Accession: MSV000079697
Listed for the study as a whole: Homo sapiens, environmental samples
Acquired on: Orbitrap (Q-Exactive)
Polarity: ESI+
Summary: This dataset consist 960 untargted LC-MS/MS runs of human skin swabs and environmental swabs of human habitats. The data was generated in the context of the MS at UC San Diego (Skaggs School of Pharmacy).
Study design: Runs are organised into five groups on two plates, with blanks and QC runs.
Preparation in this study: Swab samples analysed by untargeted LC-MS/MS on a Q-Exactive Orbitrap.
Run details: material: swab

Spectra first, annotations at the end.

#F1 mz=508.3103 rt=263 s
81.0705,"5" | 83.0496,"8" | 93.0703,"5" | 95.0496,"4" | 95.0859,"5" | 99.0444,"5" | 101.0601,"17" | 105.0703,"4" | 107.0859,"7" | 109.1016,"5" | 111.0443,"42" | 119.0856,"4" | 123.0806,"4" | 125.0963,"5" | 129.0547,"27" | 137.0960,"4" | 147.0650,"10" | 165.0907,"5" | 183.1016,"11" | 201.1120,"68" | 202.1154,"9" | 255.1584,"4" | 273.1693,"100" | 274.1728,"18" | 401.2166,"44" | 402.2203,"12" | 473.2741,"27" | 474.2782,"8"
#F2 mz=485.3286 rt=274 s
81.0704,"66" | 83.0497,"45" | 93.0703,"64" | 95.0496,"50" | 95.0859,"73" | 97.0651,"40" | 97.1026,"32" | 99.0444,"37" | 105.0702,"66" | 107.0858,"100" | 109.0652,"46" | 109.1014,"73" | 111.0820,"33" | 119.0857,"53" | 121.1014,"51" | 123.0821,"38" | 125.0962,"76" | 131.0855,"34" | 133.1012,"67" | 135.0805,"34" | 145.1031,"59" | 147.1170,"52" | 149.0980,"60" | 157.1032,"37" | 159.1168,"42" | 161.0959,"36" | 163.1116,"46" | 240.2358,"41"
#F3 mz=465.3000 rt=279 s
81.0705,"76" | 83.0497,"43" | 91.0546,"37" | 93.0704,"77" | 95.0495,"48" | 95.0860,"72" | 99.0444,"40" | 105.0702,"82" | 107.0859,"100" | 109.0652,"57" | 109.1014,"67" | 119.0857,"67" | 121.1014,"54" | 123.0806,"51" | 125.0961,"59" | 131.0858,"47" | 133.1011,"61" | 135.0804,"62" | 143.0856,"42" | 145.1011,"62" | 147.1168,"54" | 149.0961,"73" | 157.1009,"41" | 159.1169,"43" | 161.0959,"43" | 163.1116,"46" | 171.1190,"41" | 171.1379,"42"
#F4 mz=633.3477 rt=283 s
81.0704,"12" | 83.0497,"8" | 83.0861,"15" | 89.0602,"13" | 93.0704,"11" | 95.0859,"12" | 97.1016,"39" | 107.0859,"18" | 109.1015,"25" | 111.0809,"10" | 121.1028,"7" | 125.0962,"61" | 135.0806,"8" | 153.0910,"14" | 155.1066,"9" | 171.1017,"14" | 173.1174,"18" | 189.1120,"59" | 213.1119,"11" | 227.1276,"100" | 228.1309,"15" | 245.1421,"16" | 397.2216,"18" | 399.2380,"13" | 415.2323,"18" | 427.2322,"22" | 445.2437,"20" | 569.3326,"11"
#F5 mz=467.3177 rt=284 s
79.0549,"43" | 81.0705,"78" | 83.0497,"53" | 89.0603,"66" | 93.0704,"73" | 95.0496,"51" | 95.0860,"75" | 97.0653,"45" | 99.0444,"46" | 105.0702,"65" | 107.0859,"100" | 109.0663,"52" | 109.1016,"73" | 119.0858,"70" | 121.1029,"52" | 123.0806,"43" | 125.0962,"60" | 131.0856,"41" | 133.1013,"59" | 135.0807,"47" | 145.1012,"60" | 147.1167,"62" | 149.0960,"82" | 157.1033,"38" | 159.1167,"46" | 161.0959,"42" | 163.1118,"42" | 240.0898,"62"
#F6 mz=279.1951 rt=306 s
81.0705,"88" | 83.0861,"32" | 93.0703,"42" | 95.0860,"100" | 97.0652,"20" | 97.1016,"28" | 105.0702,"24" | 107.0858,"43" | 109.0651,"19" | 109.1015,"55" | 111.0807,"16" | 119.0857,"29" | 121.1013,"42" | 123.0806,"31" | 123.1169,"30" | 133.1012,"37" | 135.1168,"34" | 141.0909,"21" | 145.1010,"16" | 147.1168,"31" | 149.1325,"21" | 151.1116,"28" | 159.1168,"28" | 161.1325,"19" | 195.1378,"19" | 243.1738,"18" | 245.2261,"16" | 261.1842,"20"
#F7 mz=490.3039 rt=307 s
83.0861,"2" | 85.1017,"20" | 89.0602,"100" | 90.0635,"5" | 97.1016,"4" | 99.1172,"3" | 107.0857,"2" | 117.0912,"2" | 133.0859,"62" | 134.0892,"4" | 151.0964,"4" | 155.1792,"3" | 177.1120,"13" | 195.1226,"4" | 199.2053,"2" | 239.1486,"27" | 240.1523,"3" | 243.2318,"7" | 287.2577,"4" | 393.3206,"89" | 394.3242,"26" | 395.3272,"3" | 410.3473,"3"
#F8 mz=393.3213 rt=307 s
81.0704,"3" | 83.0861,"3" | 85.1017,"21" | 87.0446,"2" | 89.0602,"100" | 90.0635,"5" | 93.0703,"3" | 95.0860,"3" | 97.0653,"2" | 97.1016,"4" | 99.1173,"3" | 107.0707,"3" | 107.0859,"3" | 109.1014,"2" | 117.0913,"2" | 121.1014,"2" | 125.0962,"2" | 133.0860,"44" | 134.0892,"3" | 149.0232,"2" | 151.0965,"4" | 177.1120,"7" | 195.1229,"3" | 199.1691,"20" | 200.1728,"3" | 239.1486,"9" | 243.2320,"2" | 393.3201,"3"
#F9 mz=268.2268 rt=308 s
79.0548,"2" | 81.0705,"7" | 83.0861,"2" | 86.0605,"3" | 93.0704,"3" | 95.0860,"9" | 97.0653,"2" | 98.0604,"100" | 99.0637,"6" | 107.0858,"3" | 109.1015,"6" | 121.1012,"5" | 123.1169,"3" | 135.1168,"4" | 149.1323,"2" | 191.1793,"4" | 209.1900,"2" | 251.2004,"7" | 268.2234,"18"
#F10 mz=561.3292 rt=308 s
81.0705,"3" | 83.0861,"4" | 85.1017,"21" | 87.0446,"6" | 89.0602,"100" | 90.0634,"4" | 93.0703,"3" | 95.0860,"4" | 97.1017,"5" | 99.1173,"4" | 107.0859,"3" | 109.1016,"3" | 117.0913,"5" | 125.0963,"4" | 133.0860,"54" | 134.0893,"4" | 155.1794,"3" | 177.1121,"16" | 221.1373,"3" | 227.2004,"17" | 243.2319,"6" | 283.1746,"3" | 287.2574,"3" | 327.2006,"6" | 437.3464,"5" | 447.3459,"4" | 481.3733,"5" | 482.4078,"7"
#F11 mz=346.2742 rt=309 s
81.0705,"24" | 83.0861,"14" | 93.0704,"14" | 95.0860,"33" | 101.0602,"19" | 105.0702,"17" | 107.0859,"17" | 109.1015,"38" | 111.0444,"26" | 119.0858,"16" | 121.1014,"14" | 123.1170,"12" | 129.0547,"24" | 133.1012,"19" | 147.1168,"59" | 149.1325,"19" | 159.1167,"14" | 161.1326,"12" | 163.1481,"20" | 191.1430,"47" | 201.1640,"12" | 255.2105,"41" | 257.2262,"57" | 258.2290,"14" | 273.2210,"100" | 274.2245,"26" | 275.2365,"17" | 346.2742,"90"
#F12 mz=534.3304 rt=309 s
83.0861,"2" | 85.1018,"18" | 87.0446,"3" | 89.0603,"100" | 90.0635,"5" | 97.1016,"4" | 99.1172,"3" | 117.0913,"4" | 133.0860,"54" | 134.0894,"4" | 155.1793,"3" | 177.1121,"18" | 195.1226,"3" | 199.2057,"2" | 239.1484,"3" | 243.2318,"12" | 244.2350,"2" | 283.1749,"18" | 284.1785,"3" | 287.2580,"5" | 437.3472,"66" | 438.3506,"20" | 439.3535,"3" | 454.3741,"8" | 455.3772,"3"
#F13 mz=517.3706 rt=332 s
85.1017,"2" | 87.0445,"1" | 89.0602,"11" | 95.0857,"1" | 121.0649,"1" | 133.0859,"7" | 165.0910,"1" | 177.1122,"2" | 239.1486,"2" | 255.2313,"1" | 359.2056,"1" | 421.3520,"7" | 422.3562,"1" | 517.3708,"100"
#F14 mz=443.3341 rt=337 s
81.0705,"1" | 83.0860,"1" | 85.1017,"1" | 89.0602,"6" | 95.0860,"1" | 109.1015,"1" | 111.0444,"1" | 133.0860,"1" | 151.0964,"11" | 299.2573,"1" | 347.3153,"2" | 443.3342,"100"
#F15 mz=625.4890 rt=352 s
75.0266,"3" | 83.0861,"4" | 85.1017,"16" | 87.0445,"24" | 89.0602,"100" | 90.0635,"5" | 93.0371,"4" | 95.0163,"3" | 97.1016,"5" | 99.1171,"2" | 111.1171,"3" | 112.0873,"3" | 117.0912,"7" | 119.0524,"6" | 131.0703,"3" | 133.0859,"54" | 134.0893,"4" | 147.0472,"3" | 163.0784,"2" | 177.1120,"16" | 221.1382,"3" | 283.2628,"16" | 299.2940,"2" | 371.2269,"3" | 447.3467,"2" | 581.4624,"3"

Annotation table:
F1 (508.3103): Likely formula C24H42O10 ([M+NH4]+, ion C24H46NO10+).
Chance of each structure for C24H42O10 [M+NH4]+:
  O=C(CCCCC(=O)OCCCCOC(=O)CCCCC(=O)OCCCCO)OCCCCO (40%)
  something else (60%)
Peak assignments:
  81.0705 = C6H9+
  83.0496 = C5H7O+
  93.0703 = C7H9+
  95.0859 = C7H11+
  99.0444 = C5H7O2+
  101.0601 = C5H9O2+
  105.0703 = C8H9+
  107.0859 = C8H11+
  109.1016 = C8H13+
  111.0443 = C6H7O2+
  119.0856 = C9H11+
  125.0963 = C8H13O+
  129.0547 = C6H9O3+
  137.0960 = C9H13O+
  147.0650 = C6H11O4+
  165.0907 = C10H13O2+
  183.1016 = C10H15O3+
  201.1120 = C10H17O4+
  255.1584 = C14H23O4+
  273.1693 = C14H25O5+
  473.2741 = C24H41O9+
F2 (485.3286): The ion is best explained as C30H45O5+.
Peak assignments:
  81.0704 = C6H9+
  83.0497 = C5H7O+
  93.0703 = C7H9+
  95.0496 = C6H7O+
  95.0859 = C7H11+
  97.0651 = C6H9O+
  99.0444 = C5H7O2+
  105.0702 = C8H9+
  107.0858 = C8H11+
  109.0652 = C7H9O+
  109.1014 = C8H13+
  119.0857 = C9H11+
  121.1014 = C9H13+
  125.0962 = C8H13O+
  131.0855 = C10H11+
  133.1012 = C10H13+
  147.1170 = C11H15+
  159.1168 = C12H15+
  161.0959 = C11H13O+
  163.1116 = C11H15O+
F3 (465.3000): Tentative composition C30H41O4+. Estimated probability 0.78.
Peak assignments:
  81.0705 = C6H9+
  83.0497 = C5H7O+
  91.0546 = C7H7+
  93.0704 = C7H9+
  95.0495 = C6H7O+
  95.0860 = C7H11+
  99.0444 = C5H7O2+
  105.0702 = C8H9+
  107.0859 = C8H11+
  109.0652 = C7H9O+
  109.1014 = C8H13+
  119.0857 = C9H11+
  121.1014 = C9H13+
  125.0961 = C8H13O+
  131.0858 = C10H11+
  133.1011 = C10H13+
  143.0856 = C11H11+
  145.1011 = C11H13+
  147.1168 = C11H15+
  149.0961 = C10H13O+
  157.1009 = C12H13+
  159.1169 = C12H15+
  161.0959 = C11H13O+
  163.1116 = C11H15O+
  171.1379 = C10H19O2+
F4 (633.3477): Tentative composition C31H53O13+. Another ion of the same compound would help confirm this.
Peak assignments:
  81.0704 = C6H9+
  83.0497 = C5H7O+
  83.0861 = C6H11+
  89.0602 = C4H9O2+
  93.0704 = C7H9+
  95.0859 = C7H11+
  97.1016 = C7H13+
  107.0859 = C8H11+
  109.1015 = C8H13+
  111.0809 = C7H11O+
  125.0962 = C8H13O+
  153.0910 = C9H13O2+
  155.1066 = C9H15O2+
  171.1017 = C9H15O3+
  173.1174 = C9H17O3+
  189.1120 = C9H17O4+
  213.1119 = C11H17O4+
  227.1276 = C12H19O4+
  397.2216 = C21H33O7+
  399.2380 = C21H35O7+
  415.2323 = C21H35O8+
  427.2322 = C22H35O8+
  445.2437 = C22H37O9+
  569.3326 = C30H49O10+
F5 (467.3177): Composition C30H43O4+; not identified further.
Peak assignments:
  79.0549 = C6H7+
  81.0705 = C6H9+
  83.0497 = C5H7O+
  93.0704 = C7H9+
  95.0496 = C6H7O+
  95.0860 = C7H11+
  97.0653 = C6H9O+
  99.0444 = C5H7O2+
  105.0702 = C8H9+
  107.0859 = C8H11+
  109.1016 = C8H13+
  119.0858 = C9H11+
  125.0962 = C8H13O+
  131.0856 = C10H11+
  133.1013 = C10H13+
  145.1012 = C11H13+
  147.1167 = C11H15+
  149.0960 = C10H13O+
  159.1167 = C12H15+
  161.0959 = C11H13O+
  163.1118 = C11H15O+
F6 (279.1951): Composition C17H27O3+; not identified further.
Peak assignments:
  81.0705 = C6H9+
  83.0861 = C6H11+
  93.0703 = C7H9+
  95.0860 = C7H11+
  97.0652 = C6H9O+
  97.1016 = C7H13+
  105.0702 = C8H9+
  107.0858 = C8H11+
  109.0651 = C7H9O+
  109.1015 = C8H13+
  111.0807 = C7H11O+
  119.0857 = C9H11+
  121.1013 = C9H13+
  123.1169 = C9H15+
  133.1012 = C10H13+
  135.1168 = C10H15+
  141.0909 = C8H13O2+
  145.1010 = C11H13+
  147.1168 = C11H15+
  149.1325 = C11H17+
  151.1116 = C10H15O+
  159.1168 = C12H15+
  161.1325 = C12H17+
  195.1378 = C12H19O2+
  243.1738 = C17H23O+
  261.1842 = C17H25O2+
F7 (490.3039): Likely formula C21H44O9S ([M+NH4]+, ion C21H48NO9S+). Class: Organic sulfuric acids and derivatives. Estimated probability 0.94.
Chance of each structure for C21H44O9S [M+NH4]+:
  CCCCCCCCCCCOCCOCCOCCOCCOCCOS(=O)(=O)O (in silico) (19%)
  something else (81%)
Peak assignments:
  85.1017 = C6H13+
  89.0602 = C4H9O2+
  97.1016 = C7H13+
  133.0859 = C6H13O3+
  151.0964 = C6H15O4+
  177.1120 = C8H17O4+
  239.1486 = C10H23O6+
  243.2318 = C15H31O2+
  393.3206 = C21H45O6+
F8 (393.3213): Likely formula C21H44O6 ([M+H]+, ion C21H45O6+). Class: Organooxygen compounds. Estimated probability 0.96.
Chance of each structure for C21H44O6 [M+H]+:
  2-[2-[2-[2-(2-undecoxyethoxy)ethoxy]ethoxy]ethoxy]ethanol, CCCCCCCCCCCOCCOCCOCCOCCOCCO (51%)
  CCCCCCCCC(C)COCCOCCOCCOCCOCCO (4%)
  CCCCCCCC(C)CCOCCOCCOCCOCCOCCO (3%)
  CCCCCCC(C)CCCOCCOCCOCCOCCOCCO (3%)
  something else (39%)
Peak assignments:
  85.1017 = C6H13+
  97.1016 = C7H13+
  199.1691 = C12H23O2+
  239.1486 = C10H23O6+
  393.3201 = C21H45O6+ precursor
F9 (268.2268): Composition C16H30NO2+; not identified further.
Peak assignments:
  81.0705 = C6H9+
  95.0860 = C7H11+
  98.0604 = C5H8NO+
  109.1015 = C8H13+
  121.1012 = C9H13+
  251.2004 = C16H27O2+
F10 (561.3292): Composition C25H53O11S+; not identified further. Another ion of the same compound would help confirm this. Estimated probability 0.91.
Peak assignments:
  85.1017 = C6H13+
  87.0446 = C4H7O2+
  89.0602 = C4H9O2+
  95.0860 = C7H11+
  97.1017 = C7H13+
  117.0913 = C6H13O2+
  125.0963 = C8H13O+
  133.0860 = C6H13O3+
  177.1121 = C8H17O4+
  227.2004 = C14H27O2+
  243.2319 = C15H31O2+
  327.2006 = C14H31O8+
  437.3464 = C23H49O7+
  481.3733 = C25H53O8+
F11 (346.2742): Likely formula C22H35NO2 ([M+H]+, ion C22H36NO2+).
Chance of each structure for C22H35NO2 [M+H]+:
  CCNC(=O)C1(C)CCCC2(C)C3CCC4(C)CC3(CCC12)CC4=O (in silico) (5%)
  C=C1CC23CCC4C(C)(C(=O)NCC)CCCC4(C)C2CCC1(O)C3 (in silico) (3%)
  CN(C)C(=O)C1(C)CCCC2(C)C3CCC4(C)CC3(CCC12)CC4=O (in silico) (3%)
  something else (89%)
Peak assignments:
  81.0705 = C6H9+
  83.0861 = C6H11+
  93.0704 = C7H9+
  95.0860 = C7H11+
  101.0602 = C5H9O2+
  105.0702 = C8H9+
  107.0859 = C8H11+
  109.1015 = C8H13+
  111.0444 = C6H7O2+
  119.0858 = C9H11+
  121.1014 = C9H13+
  123.1170 = C9H15+
  133.1012 = C10H13+
  147.1168 = C11H15+
  149.1325 = C11H17+
  159.1167 = C12H15+
  161.1326 = C12H17+
  163.1481 = C12H19+
  191.1430 = C13H19O+
  201.1640 = C15H21+
  255.2105 = C19H27+
  257.2262 = C19H29+
  273.2210 = C19H29O+
  275.2365 = C19H31O+
  346.2742 = C22H36NO2+ precursor
F12 (534.3304): Likely formula C23H48O10S ([M+NH4]+, ion C23H52NO10S+). Class: Organic sulfuric acids and derivatives.
Chance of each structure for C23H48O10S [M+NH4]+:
  CCCCCCCCCCCOCCOCCOCCOCCOCCOCCOS(=O)(=O)O (in silico) (19%)
  something else (81%)
Peak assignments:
  85.1018 = C6H13+
  89.0603 = C4H9O2+
  117.0913 = C6H13O2+
  133.0860 = C6H13O3+
  177.1121 = C8H17O4+
  243.2318 = C15H31O2+
  283.1749 = C12H27O7+
  287.2580 = C17H35O3+
  437.3472 = C23H49O7+
F13 (517.3706): Likely formula C26H54O8 ([M+Na]+, ion C26H54NaO8+). Class: Organooxygen compounds. Another ion of the same compound would help confirm this. Estimated probability 0.92.
Peak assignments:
  85.1017 = C6H13+
  87.0445 = C4H7O2+
  89.0602 = C4H9O2+
  95.0857 = C7H11+
  121.0649 = C8H9O+
  133.0859 = C6H13O3+
  165.0910 = C10H13O2+
  177.1122 = C8H17O4+
  239.1486 = C10H23O6+
  255.2313 = C16H31O2+
  359.2056 = C16H32NaO7+
  421.3520 = C23H49O6+
  517.3708 = C26H54NaO8+ precursor
F14 (443.3341): Likely formula C23H48O6 ([M+Na]+, ion C23H48NaO6+). Class: Organooxygen compounds. Another ion of the same compound would help confirm this.
Peak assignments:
  81.0705 = C6H9+
  83.0860 = C6H11+
  85.1017 = C6H13+
  95.0860 = C7H11+
  109.1015 = C8H13+
  111.0444 = C6H7O2+
  151.0964 = C6H15O4+
  299.2573 = C18H35O3+
  347.3153 = C20H43O4+
  443.3342 = C23H48NaO6+ precursor
F15 (625.4890): Composition C33H69O10+; not identified further. Class: Organooxygen compounds.
Peak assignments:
  83.0861 = C6H11+
  85.1017 = C6H13+
  87.0445 = C4H7O2+
  89.0602 = C4H9O2+
  97.1016 = C7H13+
  117.0912 = C6H13O2+
  133.0859 = C6H13O3+
  177.1120 = C8H17O4+
  283.2628 = C18H35O2+
